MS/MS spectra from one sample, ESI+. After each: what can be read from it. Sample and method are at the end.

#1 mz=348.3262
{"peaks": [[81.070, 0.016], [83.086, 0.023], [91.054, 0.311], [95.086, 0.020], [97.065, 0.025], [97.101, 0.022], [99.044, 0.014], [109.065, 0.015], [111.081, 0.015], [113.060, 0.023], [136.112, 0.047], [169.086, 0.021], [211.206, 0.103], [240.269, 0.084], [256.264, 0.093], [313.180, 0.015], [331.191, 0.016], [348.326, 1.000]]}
Composition C23H42NO+; not identified further. Retention 9.6 min.
Assigned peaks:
348.326: C23H42NO+ precursor
256.264: C16H34NO+ loss of C7H8
240.269: C16H34N+
211.206: C14H27O+
136.112: C9H14N+
111.081: C7H11O+
109.065: C7H9O+
97.101: C7H13+
97.065: C6H9O+
95.086: C7H11+
91.054: C7H7+
83.086: C6H11+
81.070: C6H9+
Chance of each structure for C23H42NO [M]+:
CCCCCCCCCCCCCC(O)[N+](C)(C)Cc1ccccc1 (in silico), p=5%
benzyl-(1-hydroxytetradecan-2-yl)-dimethylazanium, CCCCCCCCCCCCC(CO)[N+](C)(C)Cc1ccccc1, p=3%
CCCCCCCCCCC(O)CCC[N+](C)(C)Cc1ccccc1 (in silico), p=3%
CCCCCCCCCCCCC(O)C[N+](C)(C)Cc1ccccc1 (in silico), p=3%
something else, p=86%

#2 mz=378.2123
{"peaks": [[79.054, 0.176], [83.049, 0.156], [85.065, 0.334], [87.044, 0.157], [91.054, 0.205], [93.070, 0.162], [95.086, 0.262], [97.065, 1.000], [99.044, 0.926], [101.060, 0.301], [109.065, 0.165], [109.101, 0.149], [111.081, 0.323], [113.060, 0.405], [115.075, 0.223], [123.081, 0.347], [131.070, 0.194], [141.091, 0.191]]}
Likely formula C17H28O8 ([M+NH4]+, ion C17H32NO8+). Retention 9.8 min.
Assigned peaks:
141.091: C8H13O2+
131.070: C6H11O3+
115.075: C6H11O2+
113.060: C6H9O2+
111.081: C7H11O+
109.101: C8H13+
109.065: C7H9O+
101.060: C5H9O2+
99.044: C5H7O2+
97.065: C6H9O+
95.086: C7H11+
93.070: C7H9+
91.054: C7H7+
87.044: C4H7O2+
85.065: C5H9O+
83.049: C5H7O+
79.054: C6H7+
Chance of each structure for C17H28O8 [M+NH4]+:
C(OCC(COCC1CO1)(COCC1CO1)COCC1CO1)C1CO1, p=42%
O=CCCOCC(COCCC=O)(COCCC=O)COCCC=O, p=4%
something else, p=54%

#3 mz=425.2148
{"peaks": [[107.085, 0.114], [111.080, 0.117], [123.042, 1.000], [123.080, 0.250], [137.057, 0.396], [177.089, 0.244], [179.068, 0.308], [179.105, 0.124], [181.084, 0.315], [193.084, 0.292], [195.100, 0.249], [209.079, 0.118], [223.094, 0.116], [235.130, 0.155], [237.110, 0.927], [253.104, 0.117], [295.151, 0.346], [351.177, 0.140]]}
Likely formula C20H34O8 ([M+Na]+, ion C20H34NaO8+). Retention 9.5 min.
Assigned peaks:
351.177: C17H28NaO6+ loss of C3H6O2
295.151: C14H24NaO5+
253.104: C11H18NaO5+
237.110: C11H18NaO4+
235.130: C12H20NaO3+
223.094: C10H16NaO4+
209.079: C9H14NaO4+
195.100: C9H16NaO3+
193.084: C9H14NaO3+
181.084: C8H14NaO3+
179.105: C9H16NaO2+
179.068: C8H12NaO3+
177.089: C9H14NaO2+
137.057: C6H10NaO2+
123.042: C5H8NaO2+
111.080: C7H11O+
107.085: C8H11+

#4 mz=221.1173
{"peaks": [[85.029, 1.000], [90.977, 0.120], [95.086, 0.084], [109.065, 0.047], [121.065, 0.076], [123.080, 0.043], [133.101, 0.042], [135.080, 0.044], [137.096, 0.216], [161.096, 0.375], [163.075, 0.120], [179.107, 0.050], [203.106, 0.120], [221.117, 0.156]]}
Composition C13H17O3+; not identified further. Retention 9.1 min.
Assigned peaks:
221.117: C13H17O3+ precursor
203.106: C13H15O2+ loss of H2O
179.107: C11H15O2+ loss of C2H2O
163.075: C10H11O2+ loss of C3H6O
161.096: C11H13O+ loss of C2H4O2
137.096: C9H13O+ loss of C4H4O2
135.080: C9H11O+ loss of C4H6O2
133.101: C10H13+ loss of C3H4O3
121.065: C8H9O+
109.065: C7H9O+
95.086: C7H11+
85.029: C4H5O2+

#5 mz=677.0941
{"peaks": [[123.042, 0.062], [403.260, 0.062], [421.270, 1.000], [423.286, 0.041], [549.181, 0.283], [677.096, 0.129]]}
Unassigned. Retention 9.4 min.

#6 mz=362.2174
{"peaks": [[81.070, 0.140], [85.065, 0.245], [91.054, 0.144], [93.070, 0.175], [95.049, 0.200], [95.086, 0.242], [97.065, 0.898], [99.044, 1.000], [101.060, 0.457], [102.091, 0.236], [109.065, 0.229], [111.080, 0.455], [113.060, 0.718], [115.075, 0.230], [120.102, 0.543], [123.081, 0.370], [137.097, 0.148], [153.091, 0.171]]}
Composition C17H32NO7+; not identified further. Retention 9.5 min.
Assigned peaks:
153.091: C9H13O2+
137.097: C9H13O+
115.075: C6H11O2+
113.060: C6H9O2+
111.080: C7H11O+
109.065: C7H9O+
101.060: C5H9O2+
99.044: C5H7O2+
97.065: C6H9O+
95.086: C7H11+
95.049: C6H7O+
93.070: C7H9+
91.054: C7H7+
85.065: C5H9O+
81.070: C6H9+

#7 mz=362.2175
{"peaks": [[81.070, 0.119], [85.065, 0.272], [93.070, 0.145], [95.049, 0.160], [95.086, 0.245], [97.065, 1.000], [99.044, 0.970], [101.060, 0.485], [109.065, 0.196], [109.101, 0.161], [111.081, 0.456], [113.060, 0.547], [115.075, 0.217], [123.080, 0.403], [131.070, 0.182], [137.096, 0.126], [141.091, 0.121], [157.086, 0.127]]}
Likely formula C17H28O7 ([M+NH4]+, ion C17H32NO7+). Retention 9.3 min.
Assigned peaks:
157.086: C8H13O3+
141.091: C8H13O2+
137.096: C9H13O+
131.070: C6H11O3+
115.075: C6H11O2+
113.060: C6H9O2+
111.081: C7H11O+
109.101: C8H13+
109.065: C7H9O+
101.060: C5H9O2+
99.044: C5H7O2+
97.065: C6H9O+
95.086: C7H11+
95.049: C6H7O+
93.070: C7H9+
85.065: C5H9O+
81.070: C6H9+

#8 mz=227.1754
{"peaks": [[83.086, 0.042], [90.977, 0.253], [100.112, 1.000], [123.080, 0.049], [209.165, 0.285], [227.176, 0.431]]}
Composition C12H23N2O2+; not identified further. Retention 8.9 min.
Assigned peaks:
227.176: C12H23N2O2+ precursor
209.165: C12H21N2O+ loss of H2O
100.112: C6H14N+
83.086: C6H11+

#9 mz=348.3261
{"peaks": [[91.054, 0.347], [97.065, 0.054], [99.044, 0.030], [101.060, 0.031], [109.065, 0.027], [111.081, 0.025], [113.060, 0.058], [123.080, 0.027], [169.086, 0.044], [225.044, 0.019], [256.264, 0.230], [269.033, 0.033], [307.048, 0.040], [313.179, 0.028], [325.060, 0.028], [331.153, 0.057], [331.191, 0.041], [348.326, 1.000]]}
Composition C23H42NO+; not identified further. Retention 8.9 min.
Assigned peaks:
348.326: C23H42NO+ precursor
256.264: C16H34NO+ loss of C7H8
111.081: C7H11O+
109.065: C7H9O+
97.065: C6H9O+
91.054: C7H7+

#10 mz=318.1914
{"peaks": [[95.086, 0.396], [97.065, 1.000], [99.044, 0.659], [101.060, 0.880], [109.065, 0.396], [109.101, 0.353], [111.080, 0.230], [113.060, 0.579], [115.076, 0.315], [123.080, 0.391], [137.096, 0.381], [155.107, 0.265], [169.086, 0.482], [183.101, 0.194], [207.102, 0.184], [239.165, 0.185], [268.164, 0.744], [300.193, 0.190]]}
Likely formula C15H24O6 ([M+NH4]+, ion C15H28NO6+). Retention 9.0 min.
Assigned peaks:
207.102: C12H15O3+
183.101: C10H15O3+
169.086: C9H13O3+
155.107: C9H15O2+
137.096: C9H13O+
115.076: C6H11O2+
113.060: C6H9O2+
111.080: C7H11O+
109.101: C8H13+
109.065: C7H9O+
101.060: C5H9O2+
99.044: C5H7O2+
97.065: C6H9O+
95.086: C7H11+

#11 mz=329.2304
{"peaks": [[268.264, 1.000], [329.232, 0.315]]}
Unknown. Retention 9.7 min.

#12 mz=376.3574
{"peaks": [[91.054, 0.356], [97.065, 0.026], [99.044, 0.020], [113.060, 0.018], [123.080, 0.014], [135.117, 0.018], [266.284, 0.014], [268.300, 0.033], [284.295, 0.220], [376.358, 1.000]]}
Likely formula C25H46NO ([M]+, ion C25H46NO+). Likely class: Benzene and substituted derivatives. Retention 9.8 min.
Assigned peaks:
376.358: C25H46NO+ precursor
284.295: C18H38NO+ loss of C7H8
268.300: C18H38N+
266.284: C18H36N+
135.117: C10H15+
97.065: C6H9O+
91.054: C7H7+

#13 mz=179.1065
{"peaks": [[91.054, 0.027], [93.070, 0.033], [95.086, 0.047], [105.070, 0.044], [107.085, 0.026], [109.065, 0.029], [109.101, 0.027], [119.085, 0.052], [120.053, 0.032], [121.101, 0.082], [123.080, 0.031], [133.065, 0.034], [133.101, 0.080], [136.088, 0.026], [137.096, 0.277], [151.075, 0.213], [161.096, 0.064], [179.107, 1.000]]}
Composition C11H15O2+; not identified further. Retention 9.2 min.
Assigned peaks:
179.107: C11H15O2+ precursor
161.096: C11H13O+ loss of H2O
151.075: C9H11O2+ loss of C2H4
137.096: C9H13O+ loss of C2H2O
133.101: C10H13+ loss of CH2O2
133.065: C9H9O+ loss of C2H6O
121.101: C9H13+ loss of C2H2O2
119.085: C9H11+ loss of C2H4O2
109.101: C8H13+ loss of C3H2O2
109.065: C7H9O+ loss of C4H6O
107.085: C8H11+ loss of C3H4O2
105.070: C8H9+ loss of C3H6O2
95.086: C7H11+ loss of C4H4O2
93.070: C7H9+ loss of C4H6O2
91.054: C7H7+ loss of C4H8O2

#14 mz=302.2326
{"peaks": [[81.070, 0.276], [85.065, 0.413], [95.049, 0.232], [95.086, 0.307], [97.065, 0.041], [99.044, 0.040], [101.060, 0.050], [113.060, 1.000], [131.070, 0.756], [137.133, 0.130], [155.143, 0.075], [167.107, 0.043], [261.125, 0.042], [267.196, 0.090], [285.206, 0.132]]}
Composition C16H32NO4+; not identified further. Retention 9.9 min.
Assigned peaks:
285.206: C16H29O4+ loss of NH3
267.196: C16H27O3+ loss of H2O + NH3
155.143: C10H19O+
137.133: C10H17+
131.070: C6H11O3+
113.060: C6H9O2+
101.060: C5H9O2+
99.044: C5H7O2+
97.065: C6H9O+
95.086: C7H11+
95.049: C6H7O+
85.065: C5H9O+
81.070: C6H9+

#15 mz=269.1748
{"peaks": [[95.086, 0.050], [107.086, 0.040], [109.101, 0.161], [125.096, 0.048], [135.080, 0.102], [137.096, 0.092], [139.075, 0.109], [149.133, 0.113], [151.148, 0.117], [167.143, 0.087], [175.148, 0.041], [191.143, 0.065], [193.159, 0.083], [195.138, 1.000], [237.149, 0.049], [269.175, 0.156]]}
Likely formula C15H24O4 ([M+H]+, ion C15H25O4+). Retention 9.8 min.
Assigned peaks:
269.175: C15H25O4+ precursor
237.149: C14H21O3+ loss of CH4O
195.138: C12H19O2+ loss of C3H6O2
193.159: C13H21O+ loss of C2H4O3
191.143: C13H19O+ loss of C2H6O3
175.148: C13H19+ loss of C2H6O4
167.143: C11H19O+
151.148: C11H19+
149.133: C11H17+
139.075: C8H11O2+
137.096: C9H13O+
135.080: C9H11O+
125.096: C8H13O+
109.101: C8H13+
107.086: C8H11+
95.086: C7H11+

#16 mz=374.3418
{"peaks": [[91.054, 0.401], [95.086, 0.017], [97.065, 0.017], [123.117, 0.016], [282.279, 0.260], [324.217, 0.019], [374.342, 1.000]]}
Likely formula C25H44NO ([M]+, ion C25H44NO+). Retention 9.8 min.
Assigned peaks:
374.342: C25H44NO+ precursor
282.279: C18H36NO+ loss of C7H8
123.117: C9H15+
97.065: C6H9O+
95.086: C7H11+
91.054: C7H7+
Chance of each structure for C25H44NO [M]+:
benzyl-hexadecanoyl-dimethylazanium, CCCCCCCCCCCCCCCC(=O)[N+](C)(C)Cc1ccccc1, p=26%
CCCCCCCCCCC(=O)CCCCC[N+](C)(C)Cc1ccccc1 (in silico), p=6%
something else, p=68%

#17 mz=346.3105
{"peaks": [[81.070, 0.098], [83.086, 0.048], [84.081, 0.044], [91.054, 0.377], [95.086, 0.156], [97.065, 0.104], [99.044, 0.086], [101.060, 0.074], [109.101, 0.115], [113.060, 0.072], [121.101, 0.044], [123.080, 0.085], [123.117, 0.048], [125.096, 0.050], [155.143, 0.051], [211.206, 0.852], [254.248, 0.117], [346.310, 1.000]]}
Composition C23H40NO+; not identified further. Retention 9.8 min.
Assigned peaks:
346.310: C23H40NO+ precursor
254.248: C16H32NO+ loss of C7H8
211.206: C14H27O+
155.143: C10H19O+
125.096: C8H13O+
123.117: C9H15+
121.101: C9H13+
109.101: C8H13+
97.065: C6H9O+
95.086: C7H11+
91.054: C7H7+
84.081: C5H10N+
83.086: C6H11+
81.070: C6H9+
Chance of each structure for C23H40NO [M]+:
CCCCCCCCCC(=O)CCCC[N+](C)(C)Cc1ccccc1 (in silico), p=12%
something else, p=88%

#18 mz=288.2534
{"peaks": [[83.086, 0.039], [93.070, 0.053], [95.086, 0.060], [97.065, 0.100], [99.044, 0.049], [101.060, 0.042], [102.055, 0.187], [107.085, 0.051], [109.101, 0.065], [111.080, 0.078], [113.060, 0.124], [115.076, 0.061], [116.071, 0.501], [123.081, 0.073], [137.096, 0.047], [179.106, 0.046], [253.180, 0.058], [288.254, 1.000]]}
Likely formula C16H33NO3 ([M+H]+, ion C16H34NO3+). Retention 9.0 min.
Assigned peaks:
288.254: C16H34NO3+ precursor
137.096: C9H13O+
116.071: C5H10NO2+
115.076: C6H11O2+
113.060: C6H9O2+
111.080: C7H11O+
109.101: C8H13+
107.085: C8H11+
102.055: C4H8NO2+
101.060: C5H9O2+
99.044: C5H7O2+
97.065: C6H9O+
95.086: C7H11+
93.070: C7H9+
83.086: C6H11+
Chance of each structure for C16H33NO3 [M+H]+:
2-(dodecylamino)-3-hydroxybutanoic acid, CCCCCCCCCCCCNC(C(=O)O)C(C)O, p=40%
CCCCCCCCCCCCCNC(CO)C(=O)O, p=4%
something else, p=56%

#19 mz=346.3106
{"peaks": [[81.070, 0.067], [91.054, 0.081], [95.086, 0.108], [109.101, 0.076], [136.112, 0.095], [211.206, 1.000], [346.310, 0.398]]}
Likely formula C23H40NO ([M]+, ion C23H40NO+). Retention 10.0 min.
Assigned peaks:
346.310: C23H40NO+ precursor
211.206: C14H27O+
136.112: C9H14N+
109.101: C8H13+
95.086: C7H11+
91.054: C7H7+
81.070: C6H9+
Chance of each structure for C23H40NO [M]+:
CCCCCCCCCCC(=O)CCC[N+](C)(C)Cc1ccccc1 (in silico), p=17%
something else, p=83%

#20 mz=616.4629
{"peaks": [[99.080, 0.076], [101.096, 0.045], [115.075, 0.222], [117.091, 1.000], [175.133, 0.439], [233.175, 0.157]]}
PPG (10), CC(O)COC(C)COC(C)COC(C)COC(C)COC(C)COC(C)COC(C)COC(C)COC(C)CO or a close isomer (C30H62O11, [M+NH4]+). Retention 9.2 min.
Assigned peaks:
233.175: C12H25O4+
175.133: C9H19O3+
117.091: C6H13O2+
115.075: C6H11O2+
101.096: C6H13O+
99.080: C6H11O+
Chance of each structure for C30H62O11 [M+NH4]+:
PPG (10), CC(O)COC(C)COC(C)COC(C)COC(C)COC(C)COC(C)COC(C)COC(C)COC(C)CO, p=48%
CC(O)COC(C)COC(C)COC(C)COC(C)COCC(C)OCC(C)OCC(C)OCC(C)OCC(C)O, p=10%
something else, p=42%

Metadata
Source given for the study: environmental samples
MS platform: Q Exactive
Extract: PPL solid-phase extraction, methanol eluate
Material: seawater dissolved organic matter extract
Setting: dark incubation experiment
Time: initial
Data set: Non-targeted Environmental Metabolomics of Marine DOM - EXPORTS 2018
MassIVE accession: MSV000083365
